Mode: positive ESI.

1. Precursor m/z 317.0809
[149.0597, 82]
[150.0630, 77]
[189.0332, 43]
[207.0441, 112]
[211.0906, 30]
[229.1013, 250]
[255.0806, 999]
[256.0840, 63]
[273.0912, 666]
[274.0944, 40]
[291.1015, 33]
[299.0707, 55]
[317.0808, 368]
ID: Formula only (level 4): ion C20H13O4+; adduct uncertain. Elutes at 45 s.
Peaks:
229.1013: C18H13+ (C2O4 lost)
255.0806: C19H11O+ (CH2O3 lost)
273.0912: C19H13O2+ (CO2 lost)
299.0707: C20H11O3+ (H2O lost)
317.0808: C20H13O4+ (precursor)

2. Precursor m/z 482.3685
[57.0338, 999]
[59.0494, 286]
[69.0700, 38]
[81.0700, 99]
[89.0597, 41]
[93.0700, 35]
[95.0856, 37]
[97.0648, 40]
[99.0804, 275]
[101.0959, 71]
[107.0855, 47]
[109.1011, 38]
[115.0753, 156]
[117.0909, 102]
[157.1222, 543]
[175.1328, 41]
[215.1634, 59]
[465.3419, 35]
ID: Likely formula C24H48O8 ([M+NH4]+, ion C24H52NO8+). Elutes at 353 s.
Candidates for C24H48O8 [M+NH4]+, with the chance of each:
0.10 C=CCOCC(C)OCC(C)OCC(C)OCC(C)OCC(C)OCC(C)OCC(C)O (in silico)
0.08 1,5,9,13,17,21,25,29-octaoxacyclodotriacontane, C1COCCCOCCCOCCCOCCCOCCCOCCCOCCCOC1
0.82 none of these
Peaks:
57.0338: C3H5O+
59.0494: C3H7O+
81.0700: C6H9+
89.0597: C4H9O2+
97.0648: C6H9O+
99.0804: C6H11O+
101.0959: C6H13O+
107.0855: C8H11+
115.0753: C6H11O2+
117.0909: C6H13O2+
157.1222: C9H17O2+
175.1328: C9H19O3+
215.1634: C12H23O3+

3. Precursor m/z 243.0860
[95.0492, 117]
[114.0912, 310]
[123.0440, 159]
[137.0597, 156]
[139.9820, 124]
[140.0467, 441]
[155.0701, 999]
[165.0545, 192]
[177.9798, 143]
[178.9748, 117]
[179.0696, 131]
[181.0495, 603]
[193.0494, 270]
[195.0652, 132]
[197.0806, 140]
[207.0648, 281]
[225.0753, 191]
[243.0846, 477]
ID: Likely formula C11H14O6 ([M+H]+, ion C11H15O6+). Elutes at 65 s.
Candidates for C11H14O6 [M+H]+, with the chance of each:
0.44 2,3-dihydroxy-1-(4-hydroxy-3,5-dimethoxyphenyl)propan-1-one, COc1cc(C(=O)C(O)CO)cc(OC)c1O
0.04 methyl 2-hydroxy-2-(4-hydroxy-3,5-dimethoxyphenyl)acetate, COC(=O)C(O)c1cc(OC)c(O)c(OC)c1
0.52 none of these
Peaks:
95.0492: C6H7O+
123.0440: C7H7O2+
137.0597: C8H9O2+
140.0467: C7H8O3+•
155.0701: C8H11O3+ (C3H4O3 lost)
165.0545: C9H9O3+ (C2H6O3 lost)
179.0696: C10H11O3+ (CH2O2 + H2O lost)
181.0495: C9H9O4+ (C2H6O2 lost)
193.0494: C10H9O4+ (CH6O2 lost)
195.0652: C10H11O4+ (CH4O2 lost)
197.0806: C10H13O4+ (CH2O2 lost)
207.0648: C11H11O4+ (2 H2O lost)
225.0753: C11H13O5+ (H2O lost)
243.0846: C11H15O6+ (precursor)

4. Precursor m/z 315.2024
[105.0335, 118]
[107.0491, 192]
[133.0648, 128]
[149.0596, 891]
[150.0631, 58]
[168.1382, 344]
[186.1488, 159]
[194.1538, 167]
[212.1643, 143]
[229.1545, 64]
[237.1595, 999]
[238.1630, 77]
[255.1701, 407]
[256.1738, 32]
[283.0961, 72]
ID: Ion C14H27N4O4+; neutral C14H26N4O4, RDBE 4; structure open. Elutes at 213 s.
Peaks:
105.0335: C7H5O+
107.0491: C7H7O+
133.0648: C9H9O+
149.0596: C9H9O2+
168.1382: C10H18NO+
186.1488: C10H20NO2+
194.1538: C12H20NO+
212.1643: C12H22NO2+
229.1545: C11H21N2O3+ (C3H6N2O lost)
237.1595: C13H21N2O2+ (CH6N2O2 lost)
255.1701: C13H23N2O3+ (CH4N2O lost)

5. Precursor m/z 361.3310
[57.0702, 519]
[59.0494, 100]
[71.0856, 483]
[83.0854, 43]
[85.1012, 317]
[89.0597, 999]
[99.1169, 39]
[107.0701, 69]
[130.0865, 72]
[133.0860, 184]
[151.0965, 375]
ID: Composition C21H45O4+; not identified further. Likely class: Organooxygen compounds. Elutes at 510 s.
Peaks:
57.0702: C4H9+
59.0494: C3H7O+
71.0856: C5H11+
83.0854: C6H11+
85.1012: C6H13+
107.0701: C4H11O3+
151.0965: C6H15O4+

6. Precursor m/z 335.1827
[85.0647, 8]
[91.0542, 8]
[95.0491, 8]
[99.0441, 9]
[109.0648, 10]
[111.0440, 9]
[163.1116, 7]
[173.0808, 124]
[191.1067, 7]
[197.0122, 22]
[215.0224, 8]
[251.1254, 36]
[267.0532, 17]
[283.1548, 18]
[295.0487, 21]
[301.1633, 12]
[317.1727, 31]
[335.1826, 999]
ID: Likely formula C17H28O5 ([M+Na]+, ion C17H28NaO5+). Elutes at 216 s.
Peaks:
85.0647: C5H9O+
91.0542: C7H7+
95.0491: C6H7O+
99.0441: C5H7O2+
109.0648: C7H9O+
111.0440: C6H7O2+
163.1116: C11H15O+
173.0808: C8H13O4+
191.1067: C12H15O2+
251.1254: C12H20NaO4+ (C5H8O lost)
283.1548: C15H23O5+ (C2H5Na lost)
317.1727: C17H26NaO4+ (H2O lost)
335.1826: C17H28NaO5+ (precursor)

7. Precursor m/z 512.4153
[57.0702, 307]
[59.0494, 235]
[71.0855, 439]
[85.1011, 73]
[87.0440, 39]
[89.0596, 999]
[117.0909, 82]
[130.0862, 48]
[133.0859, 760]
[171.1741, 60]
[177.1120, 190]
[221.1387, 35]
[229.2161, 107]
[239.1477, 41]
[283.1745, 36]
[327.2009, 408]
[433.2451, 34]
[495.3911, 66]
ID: Level 3: related to the [M+NH4]+ ion of Polidocanol, CCCCCCCCCCCCOCCOCCOCCOCCOCCOCCOCCOCCOCCO, with -C4H8O2 (-88.0524 Da). (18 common, 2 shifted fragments) Formula C26H54O8, [M+NH4]+. The link is tentative. Elutes at 429 s.
Peaks:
57.0702: C4H9+
71.0855: C5H11+
85.1011: C6H13+
87.0440: C4H7O2+
89.0596: C4H9O2+
117.0909: C6H13O2+
133.0859: C6H13O3+
177.1120: C8H17O4+
221.1387: C10H21O5+
283.1745: C12H27O7+
327.2009: C14H31O8+

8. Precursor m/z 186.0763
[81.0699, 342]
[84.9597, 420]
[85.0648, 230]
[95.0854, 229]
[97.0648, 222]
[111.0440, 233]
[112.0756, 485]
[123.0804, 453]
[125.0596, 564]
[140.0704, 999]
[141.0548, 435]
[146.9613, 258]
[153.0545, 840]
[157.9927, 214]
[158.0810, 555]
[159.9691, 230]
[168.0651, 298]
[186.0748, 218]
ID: Composition C8H12NO4+; not identified further. Elutes at 31 s.
Peaks:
81.0699: C6H9+
85.0648: C5H9O+
95.0854: C7H11+ (CHNO4 lost)
97.0648: C6H9O+ (C2H3NO3 lost)
111.0440: C6H7O2+ (C2H5NO2 lost)
112.0756: C6H10NO+ (C2H2O3 lost)
125.0596: C7H9O2+ (CH3NO2 lost)
140.0704: C7H10NO2+ (CH2O2 lost)
141.0548: C7H9O3+ (CH3NO lost)
158.0810: C7H12NO3+ (CO lost)
168.0651: C8H10NO3+ (H2O lost)
186.0748: C8H12NO4+ (precursor)

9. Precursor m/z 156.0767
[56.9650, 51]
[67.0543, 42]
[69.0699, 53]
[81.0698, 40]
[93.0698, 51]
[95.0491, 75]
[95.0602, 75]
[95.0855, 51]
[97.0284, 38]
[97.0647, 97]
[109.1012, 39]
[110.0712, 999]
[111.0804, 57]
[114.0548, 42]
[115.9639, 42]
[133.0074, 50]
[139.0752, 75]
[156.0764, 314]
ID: Likely formula C6H9N3O2 ([M+H]+, ion C6H10N3O2+). Elutes at 19 s.
Candidates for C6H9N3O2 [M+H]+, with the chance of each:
0.46 histidine, NC(Cc1c[nH]cn1)C(=O)O
0.54 none of these
Peaks:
67.0543: C5H7+ (CH3N3O2 lost)
69.0699: C5H9+ (CHN3O2 lost)
95.0602: C5H7N2+ (CH3NO2 lost)
110.0712: C5H8N3+ (CH2O2 lost)
114.0548: C5H8NO2+ (CH2N2 lost)
156.0764: C6H10N3O2+ (precursor)

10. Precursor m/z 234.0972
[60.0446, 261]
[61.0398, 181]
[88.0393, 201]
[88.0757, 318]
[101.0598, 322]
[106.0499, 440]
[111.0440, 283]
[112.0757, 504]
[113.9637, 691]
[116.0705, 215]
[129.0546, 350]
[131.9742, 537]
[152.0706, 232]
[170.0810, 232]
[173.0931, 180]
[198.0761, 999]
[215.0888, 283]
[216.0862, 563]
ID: Likely formula C9H15NO6 ([M+H]+, ion C9H16NO6+). Elutes at 29 s.
Candidates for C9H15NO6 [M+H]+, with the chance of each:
0.13 6-[[(1S)-1-carboxy-2-hydroxyethyl]amino]-6-oxohexanoic acid, O=C(O)CCCCC(=O)NC(CO)C(=O)O (in silico)
0.87 none of these
Peaks:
60.0446: C2H6NO+
88.0393: C3H6NO2+
88.0757: C4H10NO+
101.0598: C5H9O2+
106.0499: C3H8NO3+
111.0440: C6H7O2+
112.0757: C6H10NO+
116.0705: C5H10NO2+
129.0546: C6H9O3+
152.0706: C8H10NO2+ (CH6O4 lost)
170.0810: C8H12NO3+ (CH2O2 + H2O lost)
198.0761: C9H12NO4+ (2 H2O lost)
216.0862: C9H14NO5+ (H2O lost)

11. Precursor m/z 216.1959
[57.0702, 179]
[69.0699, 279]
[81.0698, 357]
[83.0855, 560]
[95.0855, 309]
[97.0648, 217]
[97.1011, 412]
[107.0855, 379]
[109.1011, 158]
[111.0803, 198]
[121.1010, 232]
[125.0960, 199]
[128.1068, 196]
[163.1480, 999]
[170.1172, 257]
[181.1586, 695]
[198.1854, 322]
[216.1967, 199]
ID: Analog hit: 12-Hydroxy lauric acid | O=C(O)CCCCCCCCCCCO | [M+H]+ | delta -0.9840 | +HN -O. (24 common, 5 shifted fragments) That gives C12H25NO2 ([M+H]+). Probably O replaced by NH (such as acid to amide); the site is not known. The formula is firmer than the structure. Elutes at 256 s.
Peaks:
57.0702: C4H9+
69.0699: C5H9+
81.0698: C6H9+
83.0855: C6H11+
95.0855: C7H11+
97.0648: C6H9O+
97.1011: C7H13+
107.0855: C8H11+
109.1011: C8H13+
111.0803: C7H11O+
121.1010: C9H13+ (C3H13NO2 lost)
128.1068: C7H14NO+ (C5H12O lost)
163.1480: C12H19+ (2 H2O + NH3 lost)
181.1586: C12H21O+ (H2O + NH3 lost)
198.1854: C12H24NO+ (H2O lost)
216.1967: C12H26NO2+ (precursor)

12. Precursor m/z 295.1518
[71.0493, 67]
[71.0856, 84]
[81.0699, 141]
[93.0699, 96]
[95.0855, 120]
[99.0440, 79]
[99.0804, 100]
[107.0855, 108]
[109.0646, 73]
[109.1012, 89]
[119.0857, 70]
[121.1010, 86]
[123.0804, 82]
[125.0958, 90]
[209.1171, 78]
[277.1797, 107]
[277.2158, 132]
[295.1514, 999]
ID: Composition C14H24NaO5+; not identified further. This ion alone may not settle the call. Elutes at 283 s.
Peaks:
71.0493: C4H7O+
71.0856: C5H11+
81.0699: C6H9+
93.0699: C7H9+
95.0855: C7H11+
99.0440: C5H7O2+
99.0804: C6H11O+
107.0855: C8H11+
109.0646: C7H9O+
109.1012: C8H13+
119.0857: C9H11+
121.1010: C9H13+
123.0804: C8H11O+
125.0958: C8H13O+
209.1171: C12H17O3+ (C2H7NaO2 lost)
295.1514: C14H24NaO5+ (precursor)

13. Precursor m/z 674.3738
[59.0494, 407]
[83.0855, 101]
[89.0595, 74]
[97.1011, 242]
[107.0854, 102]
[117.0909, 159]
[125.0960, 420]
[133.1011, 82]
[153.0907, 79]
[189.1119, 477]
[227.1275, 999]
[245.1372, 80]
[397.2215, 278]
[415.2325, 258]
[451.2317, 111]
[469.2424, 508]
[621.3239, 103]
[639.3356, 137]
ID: Composition C33H56NO13+; not identified further. This ion alone may not settle the call. Elutes at 356 s.
Peaks:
59.0494: C3H7O+
83.0855: C6H11+
89.0595: C4H9O2+
97.1011: C7H13+
107.0854: C8H11+
117.0909: C6H13O2+
125.0960: C8H13O+
133.1011: C10H13+
153.0907: C9H13O2+
189.1119: C9H17O4+
227.1275: C12H19O4+
245.1372: C12H21O5+
397.2215: C21H33O7+
415.2325: C21H35O8+
451.2317: C24H35O8+
469.2424: C24H37O9+
639.3356: C33H51O12+ (H2O + NH3 lost)

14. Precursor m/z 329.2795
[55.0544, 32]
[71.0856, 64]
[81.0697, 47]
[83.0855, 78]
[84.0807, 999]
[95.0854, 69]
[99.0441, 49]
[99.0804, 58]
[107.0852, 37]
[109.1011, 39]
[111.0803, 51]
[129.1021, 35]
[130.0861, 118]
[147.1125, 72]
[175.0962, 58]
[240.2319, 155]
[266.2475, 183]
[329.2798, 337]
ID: Likely formula C18H36N2O3 ([M+H]+, ion C18H37N2O3+). Likely class: Carboxylic acids and derivatives. Elutes at 308 s.
Candidates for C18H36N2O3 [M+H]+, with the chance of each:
0.26 Lauroyl Lysine, CCCCCCCCCCCC(=O)NCCCCC(N)C(=O)O
0.08 Lys-C12:0, CCCCCCCCCCCC(=O)NC(CCCCN)C(=O)O
0.66 none of these
Peaks:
71.0856: C5H11+
81.0697: C6H9+
83.0855: C6H11+
84.0807: C5H10N+
95.0854: C7H11+
99.0441: C5H7O2+
99.0804: C6H11O+
111.0803: C7H11O+
130.0861: C6H12NO2+
147.1125: C6H15N2O2+
240.2319: C15H30NO+ (C3H7NO2 lost)
266.2475: C17H32NO+ (CH5NO2 lost)
329.2798: C18H37N2O3+ (precursor)

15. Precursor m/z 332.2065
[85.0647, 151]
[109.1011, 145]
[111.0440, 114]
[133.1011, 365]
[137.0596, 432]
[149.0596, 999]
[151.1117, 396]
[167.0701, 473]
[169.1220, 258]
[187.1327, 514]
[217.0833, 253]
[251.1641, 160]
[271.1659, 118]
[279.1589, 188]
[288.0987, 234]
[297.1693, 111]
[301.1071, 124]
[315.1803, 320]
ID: Likely formula C16H26O6 ([M+NH4]+, ion C16H30NO6+). Elutes at 281 s.
Peaks:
85.0647: C5H9O+
109.1011: C8H13+
111.0440: C6H7O2+
133.1011: C10H13+
137.0596: C8H9O2+
149.0596: C9H9O2+
151.1117: C10H15O+
167.0701: C9H11O3+
169.1220: C10H17O2+
187.1327: C10H19O3+
251.1641: C15H23O3+ (CH7NO3 lost)
279.1589: C16H23O4+ (2 H2O + NH3 lost)
297.1693: C16H25O5+ (H2O + NH3 lost)
315.1803: C16H27O6+ (NH3 lost)

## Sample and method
Acquired on: Q Exactive
Run type: pooled QC
Method: C18 positive ESI Q Exactive Plus
Project: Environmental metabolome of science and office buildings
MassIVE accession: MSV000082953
